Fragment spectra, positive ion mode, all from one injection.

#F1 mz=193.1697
56.9652 23
57.0703 241 (C4H9+)
58.0656 24
70.0654 22
84.0807 24
84.9597 80
86.0964 40 (C5H12N+)
87.0441 118
98.0600 91
104.0527 21
111.0917 22
134.0963 22
135.0440 59
137.1073 868 (C8H13N2+ (C4H8 lost))
138.1109 27
151.1229 23
176.1064 21
193.1698 999 (C12H21N2+ precursor)
Result: Ion formula C12H21N2+; adduct and structure open. Eluted at 56 s.

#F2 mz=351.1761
86.0964 296 (C5H12N+)
95.0491 133 (C6H7O+)
108.0442 85 (C6H6NO+)
132.1019 257 (C6H14NO2+)
140.0703 89 (C7H10NO2+)
143.1178 282 (C7H15N2O+)
153.0656 57 (C7H9N2O2+)
156.0654 72 (C7H10NO3+)
185.1284 142 (C9H17N2O2+)
188.0689 71
189.1232 200 (C8H17N2O3+)
221.1284 401 (C12H17N2O2+)
230.0795 86
231.1340 244 (C10H19N2O4+)
267.1335 999 (C13H19N2O4+ (CH8O4 lost))
268.1373 60
297.1445 75 (C14H21N2O5+ (3 H2O lost))
315.1543 266 (C14H23N2O6+ (2 H2O lost))
Result: Ion C14H27N2O8+, likely [M+H]+ of C14H26N2O8; structure open. Eluted at 36 s.

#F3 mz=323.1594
144.0807 999 (C10H10N+)
145.0843 54
156.0807 45 (C11H10N+)
174.0761 92 (C7H12NO4+)
185.1072 141 (C12H13N2+)
186.0915 22
258.1119 43 (C15H16NO3+ (CH7NO2 lost))
276.1225 161 (C15H18NO4+ (CH5NO lost))
277.0959 22
287.1385 25
288.1223 146 (C16H18NO4+ (H2O + NH3 lost))
305.1488 216 (C16H21N2O4+ (H2O lost))
306.1522 24
323.1606 146 (C16H23N2O5+ precursor)
Result: Ion C16H23N2O5+, likely [M+H]+ of C16H22N2O5; structure open. Eluted at 90 s.
Ranked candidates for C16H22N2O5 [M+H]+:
- OCC1OC(O)C(NCCc2c[nH]c3ccccc23)C(O)C1O (in silico), p=0.07
- NCCc1cn(C2OC(CO)C(O)C(O)C2O)c2ccccc12, p=0.06
- OCC1OC(NCCc2c[nH]c3ccccc23)C(O)C(O)C1O (in silico), p=0.03
- other, p=0.84

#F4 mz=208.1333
70.0654 31
72.0810 53 (C4H10N+)
84.0809 35
84.9597 63
86.0964 105 (C5H12N+)
87.0441 40
88.0757 37
93.0699 36
110.0838 76
111.0916 87
112.0756 66 (C6H10NO+ (C6H8O lost))
121.0648 999 (C8H9O+ (C4H9NO lost))
122.0680 41
122.0963 29
123.0915 28
153.1022 28
184.9693 49
208.1333 100 (C12H18NO2+ precursor)
Result: Ion formula C12H18NO2+; adduct and structure open. Eluted at 37 s.

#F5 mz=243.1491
86.0965 28
93.0698 41 (C7H9+)
121.0647 999 (C8H9O+)
122.0680 43
123.0916 238 (C7H11N2+)
156.1383 69
161.0646 59
224.1474 32
243.1488 150 (C15H19N2O+ precursor)
Result: Ion formula C15H19N2O+; adduct and structure open. Eluted at 69 s.

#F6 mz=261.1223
71.0494 38
84.0444 62 (C4H6NO+)
84.0808 109
86.0965 42 (C5H12N+)
100.0758 51
101.0790 33
118.0650 58 (C8H8N+)
130.0500 39
132.0808 207 (C9H10N+)
140.1071 38
144.0808 109 (C10H10N+)
146.0600 622 (C9H8NO+)
170.0600 36 (C11H8NO+ (C3H9NO2 lost))
188.0706 999 (C11H10NO2+ (C3H7NO lost))
189.0743 50
197.1074 62
215.1181 68 (C13H15N2O+ (CH2O2 lost))
243.1127 68
Result: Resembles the [M+H]+ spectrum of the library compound (CCC(C)C(NC(Cc1c[nH]c2ccccc12)C(=O)O)C(=O)O, m/z 319.1652); the precursor differs by -C3H6O. Likely C14H16N2O3, observed as [M+H]+. The link is tentative. Eluted at 70 s.

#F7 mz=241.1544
55.0547 33
101.0596 64 (C5H9O2+)
123.0915 343 (C7H11N2+)
141.1020 21
161.0646 204
179.1177 28
223.1441 999 (C12H19N2O2+ (H2O lost))
224.1475 59
241.1545 665 (C12H21N2O3+ precursor)
Result: Ion C12H21N2O3+, likely [M+H]+ of C12H20N2O3; structure open. Eluted at 63 s.

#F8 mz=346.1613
70.0654 296 (C4H8N+)
72.0810 684 (C4H10N+)
86.0966 132 (C5H12N+)
88.0393 306 (C3H6NO2+)
89.0597 246 (C4H9O2+)
90.0549 300 (C3H8NO2+)
114.0913 999 (C6H12NO+)
124.0394 211 (C6H6NO2+)
124.1121 521 (C8H14N+)
133.0858 113
142.0863 448 (C7H12NO2+)
145.0608 140 (C5H9N2O3+)
148.1121 296 (C10H14N+)
159.0764 122 (C6H11N2O3+)
170.0449 292 (C7H8NO4+)
187.0711 244 (C7H11N2O4+)
188.0918 293 (C8H14NO4+)
205.0820 600 (C7H13N2O5+)
Result: Ion C14H24N3O7+, likely [M+H]+ of C14H23N3O7; structure open. Eluted at 64 s.
Ranked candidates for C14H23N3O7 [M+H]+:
- CC(=O)NC(C(=O)NC(CC(=O)O)C(=O)NC(C)C(=O)O)C(C)C (in silico), p=0.12
- other, p=0.88

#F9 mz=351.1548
90.9767 359
130.0651 272 (C9H8N+)
144.0808 381 (C10H10N+)
146.0600 379 (C9H8NO+)
156.0657 235 (C7H10NO3+)
156.0810 256 (C11H10N+)
168.0803 174 (C12H10N+)
183.0921 141 (C12H11N2+)
188.0706 834 (C11H10NO2+)
202.0709 439 (C8H12NO5+)
202.0870 177 (C12H12NO2+)
229.0972 999 (C13H13N2O2+)
271.1074 313 (C15H15N2O3+ (C2H8O3 lost))
297.1228 141 (C17H17N2O3+ (3 H2O lost))
298.1060 183 (C17H16NO4+ (2 H2O + NH3 lost))
315.1320 181
316.1173 539 (C17H18NO5+ (H2O + NH3 lost))
333.1437 286 (C17H21N2O5+ (H2O lost))
Result: Ion C17H23N2O6+, likely [M+H]+ of C17H22N2O6; structure open. Eluted at 72 s.

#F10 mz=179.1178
56.9652 22
71.0858 51 (C5H11+)
84.0809 16 (C5H10N+ (C5H5NO lost))
84.9598 131
102.9703 27
105.0699 45 (C8H9+ (C2H6N2O lost))
108.0444 37 (C6H6NO+ (C4H9N lost))
109.0760 336 (C6H9N2+ (C4H6O lost))
112.0757 20 (C6H10NO+ (C4H5N lost))
123.0916 62 (C7H11N2+ (C3H4O lost))
134.0599 21 (C8H8NO+ (C2H7N lost))
152.0707 34
161.1073 291 (C10H13N2+ (H2O lost))
161.9577 27
162.0913 33 (C10H12NO+ (NH3 lost))
174.9849 175
175.9554 33
179.1179 999 (C10H15N2O+ precursor)
Result: Ion formula C10H15N2O+; adduct and structure open. Eluted at 77 s.

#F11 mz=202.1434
56.9652 25
70.0654 43 (C4H8N+)
72.0810 29
82.0652 24
84.9597 55
86.0965 101 (C5H12N+)
87.0679 28
88.0757 27
100.0756 65
114.0913 28 (C6H12NO+ (C4H8O2 lost))
114.1026 61
132.1019 61 (C6H14NO2+ (C4H6O lost))
138.1276 38 (C9H16N+ (CH2O2 + H2O lost))
142.1227 65
156.1384 999 (C9H18NO+ (CH2O2 lost))
157.1435 33
184.1329 65 (C10H18NO2+ (H2O lost))
202.1437 119 (C10H20NO3+ precursor)
Result: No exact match. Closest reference: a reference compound, CC(C)CC(NCC(O)C(O)CO)C(=O)O ([M+H]+ 236.1492), shifted by -34.0055 (-H2O2). So [M+H]+ of C10H19NO3. The link is tentative. Eluted at 40 s.

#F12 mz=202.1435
56.9653 25
69.0701 25 (C5H9+)
70.0653 43 (C4H8N+)
72.0810 30
82.0652 26 (C5H8N+)
84.0809 29
84.9597 72
86.0965 72 (C5H12N+)
87.0680 25
88.0757 32
95.0492 26
100.0756 70
138.1276 36 (C9H16N+ (CH2O2 + H2O lost))
143.0317 24
156.1384 999 (C9H18NO+ (CH2O2 lost))
157.1423 40
184.1332 279 (C10H18NO2+ (H2O lost))
202.1437 163 (C10H20NO3+ precursor)
Result: Level 3: related to the [M+H]+ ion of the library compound, CCC(C)C(NCC(C)O)C(=O)O, with +C (+12.0000 Da). Formula C10H19NO3, [M+H]+. The link is tentative. Eluted at 70 s.

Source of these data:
Organism or sample type: Homo sapiens
Mass spectrometer: Q Exactive
Study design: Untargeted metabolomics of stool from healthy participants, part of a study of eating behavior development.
Material: stool
Method: C18 RP-UHPLC, Q Exactive, positive mode
Extract: ethanol-water (9:1)
Clinical group: healthy
Project: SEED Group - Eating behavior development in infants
